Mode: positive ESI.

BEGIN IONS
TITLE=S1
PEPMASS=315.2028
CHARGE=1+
70.0657 199 C4H8N+
116.0710 94 C5H10NO2+
141.0911 709 C8H13O2+
149.0597 163 C9H9O2+
153.0186 116 C7H5O4+
158.0930 267 C6H12N3O2+
175.1196 374 C6H15N4O2+
212.1646 166 C12H22NO2+
311.7158 90
315.2039 999 precursor
END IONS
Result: Ion C14H27N4O4+, likely [M+H]+ of C14H26N4O4; structure open. Likely class: Carboxylic acids and derivatives. Confidence 0.95. Elutes at 2.2 min.
Possible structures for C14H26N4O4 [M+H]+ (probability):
  13% CCCCC(=O)CCC(=O)NC(CCCNC(=N)N)C(=O)O (in silico)
  4% CCCCCC(=O)CC(=O)NC(CCCNC(=N)N)C(=O)O (in silico)
  3% CCCC(=O)CCCC(=O)NC(CCCNC(=N)N)C(=O)O (in silico)
  80% something else

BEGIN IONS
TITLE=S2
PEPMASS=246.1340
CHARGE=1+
86.0965 371 C5H12N+
131.0580 244
132.0296 186 C4H6NO4+
142.0863 185 C7H12NO2+
182.1180 175 C10H16NO2+
188.0920 159 C8H14NO4+
200.1286 999 C10H18NO3+
218.1385 140 C10H20NO4+
228.1231 252 C11H18NO4+
246.1343 324 precursor
END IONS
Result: Ion C11H20NO5+, likely [M+H]+ of C11H19NO5; structure open. Likely class: Carboxylic acids and derivatives. Confidence 0.73. Elutes at 0.4 min.
Possible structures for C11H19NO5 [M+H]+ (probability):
  16% CC(C)CC(C(=O)O)N1CC(O)CC1C(=O)O
  12% CC(=O)CC(NC(CC(C)C)C(=O)O)C(=O)O (in silico)
  72% something else

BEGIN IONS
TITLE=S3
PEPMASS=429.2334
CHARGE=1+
73.0288 401 C3H5O2+
81.0338 213 C5H5O+
83.0494 280 C5H7O+
87.0442 484 C4H7O2+
89.0599 791 C4H9O2+
99.0442 275 C5H7O2+
111.0442 999 C6H7O2+
133.0860 356 C6H13O3+
155.0705 507 C8H11O3+
199.0966 227 C10H15O4+
END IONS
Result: Ion C18H37O11+, likely [M+H]+ of C18H36O11; structure open. Likely class: Organooxygen compounds. Confidence 0.82. Elutes at 2.0 min.

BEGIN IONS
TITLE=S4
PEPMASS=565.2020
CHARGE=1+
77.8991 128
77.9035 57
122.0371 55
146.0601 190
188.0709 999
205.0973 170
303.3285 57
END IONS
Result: No confident match or formula. Elutes at 1.0 min.

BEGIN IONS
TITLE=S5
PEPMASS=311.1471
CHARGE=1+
69.0339 84 C4H5O+
95.0492 81 C6H7O+
99.0443 113 C5H7O2+
107.0856 88 C8H11+
109.0649 116 C7H9O+
123.0805 104
125.0963 326 C8H13O+
135.0801 86 C9H11O+
293.1367 250 C14H22NaO5+
311.1469 999 precursor
END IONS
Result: Ion C14H24NaO6+, likely [M+Na]+ of C14H24O6; structure open. Confidence 0.91. Elutes at 2.5 min.

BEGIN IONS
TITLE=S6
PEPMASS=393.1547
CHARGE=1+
70.0654 71
73.0287 376 C3H5O2+
125.0598 825 C7H9O2+
137.0598 84 C8H9O2+
149.0600 128 C9H9O2+
151.0392 999 C8H7O3+
151.0754 73 C9H11O2+
167.0711 88 C9H11O3+
179.0706 470 C10H11O3+
197.0810 779 C10H13O4+
END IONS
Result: The ion is C20H25O8+. Likely class: Organooxygen compounds. Confidence 1.00. Elutes at 2.5 min.

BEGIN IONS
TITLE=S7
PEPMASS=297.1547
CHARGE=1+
69.0339 467 C4H5O+
73.0288 728 C3H5O2+
81.0338 464 C5H5O+
83.0493 428 C5H7O+
87.0443 808 C4H7O2+
99.0441 653 C5H7O2+
111.0442 999 C6H7O2+
113.0597 349 C6H9O2+
129.0546 398 C6H9O3+
155.0703 643 C8H11O3+
END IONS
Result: Ion C12H25O8+, likely [M+H]+ of C12H24O8; structure open. Confidence 0.97. Elutes at 0.4 min.

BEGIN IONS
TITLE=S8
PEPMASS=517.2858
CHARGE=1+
73.0288 342 C3H5O2+
87.0443 419 C4H7O2+
89.0600 999 C4H9O2+
95.0492 267 C6H7O+
99.0441 298 C5H7O2+
111.0443 807 C6H7O2+
113.0598 189 C6H9O2+
133.0862 632 C6H13O3+
155.0704 548 C8H11O3+
199.0971 294 C10H15O4+
END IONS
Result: Formula only (level 4): C22H44O13, [M+H]+. Elutes at 2.2 min.

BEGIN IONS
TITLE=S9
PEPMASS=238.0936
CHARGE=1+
54.9364 50
164.0569 999 C6H6N5O+
192.0517 395 C7H6N5O2+
220.1324 80
227.9016 65
238.0910 357 precursor
END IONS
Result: Ion C9H12N5O3+, likely [M+H]+ of C9H11N5O3; structure open. Confidence 0.93. Elutes at 0.5 min.
Possible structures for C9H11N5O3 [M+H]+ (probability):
  30% Biopterin, CC(O)C(O)c1cnc2[nH]c(=N)nc(O)c2n1
  70% something else

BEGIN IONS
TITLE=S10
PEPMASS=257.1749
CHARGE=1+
85.0650 164 C5H9O+
95.0492 160 C6H7O+
97.0646 141 C6H9O+
99.0440 248 C5H7O2+
111.0805 999 C7H11O+
123.0808 125
125.0962 477 C8H13O+
127.0752 173 C7H11O2+
221.1178 137
221.1537 179 C14H21O2+
END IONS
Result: The ion is C14H25O4+. Confidence 0.99. Elutes at 2.4 min.

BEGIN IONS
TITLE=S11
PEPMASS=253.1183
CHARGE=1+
69.0704 48 C5H9+
70.0656 61 C4H8N+
73.0652 49 C4H9O+
97.0650 118 C6H9O+
99.0441 50 C5H7O2+
121.0400 311 C6H5N2O+
139.0499 107 C6H7N2O2+
161.0601 56 C10H9O2+
235.1082 999 C12H15N2O3+
253.1192 731 precursor
END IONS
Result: Ion C12H17N2O4+, likely [M+H]+ of C12H16N2O4; structure open. Confidence 0.92. Elutes at 0.6 min.
Possible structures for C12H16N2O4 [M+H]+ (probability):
  10% Ser-phe, NC(CO)C(=O)NC(Cc1ccccc1)C(=O)O
  90% something else

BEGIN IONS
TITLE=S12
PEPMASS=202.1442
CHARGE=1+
71.0497 86 C4H7O+
88.0395 608 C3H6NO2+
98.0966 98 C6H12N+
99.0442 168 C5H7O2+
116.1066 93 C6H14NO+
142.0860 149 C7H12NO2+
144.1023 227 C7H14NO2+
156.1385 999 C9H18NO+
184.1328 85 C10H18NO2+
202.1446 171 precursor
END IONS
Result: Ion C10H20NO3+, likely [M+H]+ of C10H19NO3; structure open. Likely class: Carboxylic acids and derivatives. Confidence 0.98. Elutes at 0.5 min.
Possible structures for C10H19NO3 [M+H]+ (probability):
  22% CC(=O)CCNC(CC(C)C)C(=O)O (in silico)
  78% something else

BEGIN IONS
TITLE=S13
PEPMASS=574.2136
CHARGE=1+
77.9274 46
77.9314 57
137.0599 62 C8H9O2+
147.0436 58 C9H7O2+
179.0702 52 C10H11O3+
181.0497 999 C9H9O4+
197.0811 170 C10H13O4+
199.0609 101 C9H11O5+
311.7227 80
311.7537 57
END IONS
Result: Ion C25H36NO14+, likely [M+NH4]+ of C25H32O14; structure open. Likely class: Tannins. Confidence 0.95. Elutes at 2.5 min.

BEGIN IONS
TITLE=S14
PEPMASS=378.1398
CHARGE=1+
85.0289 118 C4H5O2+
95.0494 77 C6H7O+
123.0446 149 C7H7O2+
140.0470 471 C7H8O3+•
155.0706 841 C8H11O3+
180.0871 82 C6H14NO5+
181.0503 90 C9H9O4+
181.0863 515 C10H13O3+
199.0603 999 C9H11O5+
199.0967 340 C10H15O4+
END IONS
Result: Glucosyringic acid, COc1cc(C(=O)O)cc(OC)c1OC1OC(CO)C(O)C(O)C1O or a close isomer (C15H20O10, [M+NH4]+). Likely class: Tannins. Confidence 0.94. Elutes at 1.0 min.
Possible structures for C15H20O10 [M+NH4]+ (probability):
  35% Glucosyringic acid, COc1cc(C(=O)O)cc(OC)c1OC1OC(CO)C(O)C(O)C1O
  18% Benzoic acid + 1O, 2MeO, O-Hex, COc1cc(C(=O)OC2OC(CO)C(O)C(O)C2O)cc(OC)c1O
  47% something else

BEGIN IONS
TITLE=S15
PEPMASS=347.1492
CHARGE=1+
121.0651 217 C8H9O+
123.0443 206 C7H7O2+
137.0599 194 C8H9O2+
147.0444 481 C9H7O2+
149.0598 281 C9H9O2+
151.0396 291 C8H7O3+
167.0707 695 C9H11O3+
175.0757 999 C11H11O2+
181.0861 786 C10H13O3+
301.1073 243 C17H17O5+
END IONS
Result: The ion is C19H23O6+. Confidence 1.00. Elutes at 2.5 min.

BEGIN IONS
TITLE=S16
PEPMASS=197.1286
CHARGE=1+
56.0500 130 C3H6N+
67.0547 242 C5H7+
91.0544 48 C7H7+
95.0856 52 C7H11+
109.1013 311 C8H13+
119.0857 68 C9H11+
137.0603 49 C8H9O2+
137.0963 999 C9H13O+
154.1228 714 C9H16NO+
197.1291 109 precursor
END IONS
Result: The ion is C10H17N2O2+. Confidence 1.00. Elutes at 2.5 min.

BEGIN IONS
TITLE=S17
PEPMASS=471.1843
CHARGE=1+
95.0105 92 C3H4NaO2+
113.0211 69 C3H6NaO3+
185.0425 115 C6H10NaO5+
234.0866 401 C11H15NaO4+•
259.0783 86 C9H16NaO7+
277.9613 49
285.1716 56
344.3106 57
441.1725 90 C19H30NaO10+
471.1836 999 precursor
END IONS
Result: Ion C20H32NaO11+, likely [M+Na]+ of C20H32O11; structure open. Confidence 0.92. Elutes at 2.3 min.
Possible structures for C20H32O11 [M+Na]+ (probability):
  27% COc1cc(OC(CO)COC2OC(CO)C(O)C(O)C2O)c(OC)cc1CCCO
  14% COc1cc(CCCO)cc(OC)c1OC(CO)COC1OC(CO)C(O)C(O)C1O (in silico)
  59% something else

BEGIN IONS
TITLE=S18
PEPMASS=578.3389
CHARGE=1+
73.0291 227 C3H5O2+
83.0494 146 C5H7O+
87.0442 389 C4H7O2+
89.0599 999 C4H9O2+
95.0493 197 C6H7O+
99.0442 164 C5H7O2+
111.0443 548 C6H7O2+
133.0861 585 C6H13O3+
155.0706 389 C8H11O3+
199.0970 200 C10H15O4+
END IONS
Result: Ion C24H52NO14+, likely [M+NH4]+ of C24H48O14; structure open. Likely class: Organooxygen compounds. Confidence 0.93. Elutes at 2.3 min.

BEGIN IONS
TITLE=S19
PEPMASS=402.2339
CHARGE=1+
73.0287 604 C3H5O2+
83.0494 271 C5H7O+
87.0443 685 C4H7O2+
89.0599 473 C4H9O2+
99.0443 370 C5H7O2+
111.0442 999 C6H7O2+
113.0599 377 C6H9O2+
155.0704 773 C8H11O3+
199.0970 270 C10H15O4+
385.2085 421 C16H33O10+
END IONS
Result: Ion C16H36NO10+, likely [M+NH4]+ of C16H32O10; structure open. Likely class: Organooxygen compounds. Confidence 0.96. Elutes at 1.0 min.

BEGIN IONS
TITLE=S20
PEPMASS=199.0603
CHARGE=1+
93.0700 143 C7H9+
95.0493 439 C6H7O+
121.0651 118 C8H9O+
123.0442 158 C7H7O2+
135.0806 184
139.0755 81
140.0470 999 C7H8O3+•
153.0914 135
155.0706 242 C8H11O3+
181.0861 441
END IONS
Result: The ion is C9H11O5+. Likely class: Benzene and substituted derivatives. Confidence 1.00. Co-elutes with S14, which gives this ion as a fragment: possibly formed in the source. Elutes at 1.0 min.

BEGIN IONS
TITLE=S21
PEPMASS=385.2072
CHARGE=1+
69.0339 288 C4H5O+
73.0288 608 C3H5O2+
81.0338 389 C5H5O+
83.0494 308 C5H7O+
87.0443 575 C4H7O2+
89.0599 611 C4H9O2+
99.0442 493 C5H7O2+
111.0442 999 C6H7O2+
113.0600 361 C6H9O2+
155.0705 804 C8H11O3+
END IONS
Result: The ion is C16H33O10+. Confidence 0.94. May be an in-source fragment of S19. Elutes at 1.0 min.

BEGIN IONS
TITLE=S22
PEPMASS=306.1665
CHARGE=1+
60.0449 473 C2H6NO+
84.0446 176 C4H6NO+
86.0967 606 C5H12N+
102.0553 417 C4H8NO2+
129.0661 451 C5H9N2O2+
132.1020 611 C6H14NO2+
147.0766 999 C5H11N2O3+
173.1285 163 C8H17N2O2+
175.0718 839 C6H11N2O4+
219.1334 356 C9H19N2O4+
END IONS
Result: Ion C12H24N3O6+, likely [M+H]+ of C12H23N3O6; structure open. Likely class: Polypeptides. Confidence 1.00. Elutes at 0.6 min.
Possible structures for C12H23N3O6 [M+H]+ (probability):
  49% Ser-Ser-Leu, CC(C)CC(NC(=O)C(CO)NC(=O)C(N)CO)C(=O)O
  10% Ser-Ser-Ile, CCC(C)C(NC(=O)C(CO)NC(=O)C(N)CO)C(=O)O
  41% something else

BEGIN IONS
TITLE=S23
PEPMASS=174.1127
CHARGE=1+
69.0703 155 C5H9+
77.8962 94
86.0601 79
87.0442 98 C4H7O2+
93.0701 176 C7H9+
97.0649 999 C6H9O+
111.0806 278 C7H11O+
121.0649 81 C8H9O+
139.0755 432 C8H11O2+
157.0868 258 C8H13O3+
END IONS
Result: The ion is C8H16NO3+. Confidence 1.00. Elutes at 1.0 min.

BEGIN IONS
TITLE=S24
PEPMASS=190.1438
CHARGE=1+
60.0449 393 C2H6NO+
72.0812 957 C4H10N+
77.9107 70
77.9146 71
127.0750 84 C7H11O2+
137.0613 62
144.1021 999 C7H14NO2+
154.1232 165 C9H16NO+
155.0728 66
155.1078 89 C9H15O2+
END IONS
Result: Ion C9H20NO3+, likely [M+H]+ of C9H19NO3; structure open. Confidence 0.95. Elutes at 1.4 min.

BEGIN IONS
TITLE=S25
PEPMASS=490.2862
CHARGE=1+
73.0288 576 C3H5O2+
87.0442 465 C4H7O2+
89.0599 979 C4H9O2+
95.0492 313 C6H7O+
99.0442 390 C5H7O2+
111.0442 848 C6H7O2+
133.0861 616 C6H13O3+
137.0599 269 C8H9O2+
155.0705 999 C8H11O3+
199.0967 377 C10H15O4+
END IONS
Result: Ion C20H44NO12+, likely [M+NH4]+ of C20H40O12; structure open. Likely class: Organooxygen compounds. Confidence 0.95. Elutes at 2.1 min.

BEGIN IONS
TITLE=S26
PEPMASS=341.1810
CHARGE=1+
69.0339 279 C4H5O+
73.0288 460 C3H5O2+
83.0494 274 C5H7O+
87.0442 686 C4H7O2+
89.0598 505 C4H9O2+
99.0442 462 C5H7O2+
111.0442 999 C6H7O2+
113.0598 232 C6H9O2+
129.0548 307 C6H9O3+
155.0705 486 C8H11O3+
END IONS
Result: Ion C14H29O9+, likely [M+H]+ of C14H28O9; structure open. Confidence 0.94. Elutes at 0.7 min.

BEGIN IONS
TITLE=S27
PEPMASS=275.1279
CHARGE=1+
145.0650 157 C10H9O+
157.0653 383 C11H9O+
161.0964 182 C11H13O+
169.0651 142 C12H9O+
173.0602 168 C11H9O2+
185.0963 544 C13H13O+
215.0704 999 C13H11O3+
233.0815 233 C13H13O4+
257.1174 137 C16H17O3+
275.1283 145 precursor
END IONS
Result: The ion is C16H19O4+. Confidence 0.99. Elutes at 2.5 min.

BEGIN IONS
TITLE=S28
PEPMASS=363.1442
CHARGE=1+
77.9042 107
121.8329 41
167.0704 999 C9H11O3+
195.8171 46
END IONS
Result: The ion is C19H23O7+. Confidence 0.95. Elutes at 1.3 min.

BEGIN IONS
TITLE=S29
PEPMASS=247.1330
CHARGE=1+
95.0492 574 C6H7O+
119.0857 434 C9H11+
123.0805 629
131.0857 349 C10H11+
145.1013 486 C11H13+
159.0807 461 C11H11O+
199.1119 999 C14H15O+
211.1119 409 C15H15O+
229.1227 313 C15H17O2+
247.1332 742 precursor
END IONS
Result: The ion is C15H19O3+. Confidence 1.00. Elutes at 2.4 min.

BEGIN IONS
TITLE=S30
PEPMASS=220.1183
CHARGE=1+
95.0604 107
121.0651 167 C8H9O+
125.0598 388 C7H9O2+
139.0753 327 C8H11O2+
143.0704 247 C7H11O3+
149.0600 137 C9H9O2+
167.0705 436 C9H11O3+
176.1182 167
185.0810 999 C9H13O4+
203.0919 160 C9H15O5+
END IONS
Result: The ion is C9H18NO5+. Confidence 1.00. Elutes at 0.6 min.

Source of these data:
Source: Homo sapiens
MS platform: Q Exactive
Study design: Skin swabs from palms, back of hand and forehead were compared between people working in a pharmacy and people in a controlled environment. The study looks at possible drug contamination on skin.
Run details: material: skin swab
Study: Pharm vs Control Skin study
Tags: Skin, Metabolomics, Drugs
Repository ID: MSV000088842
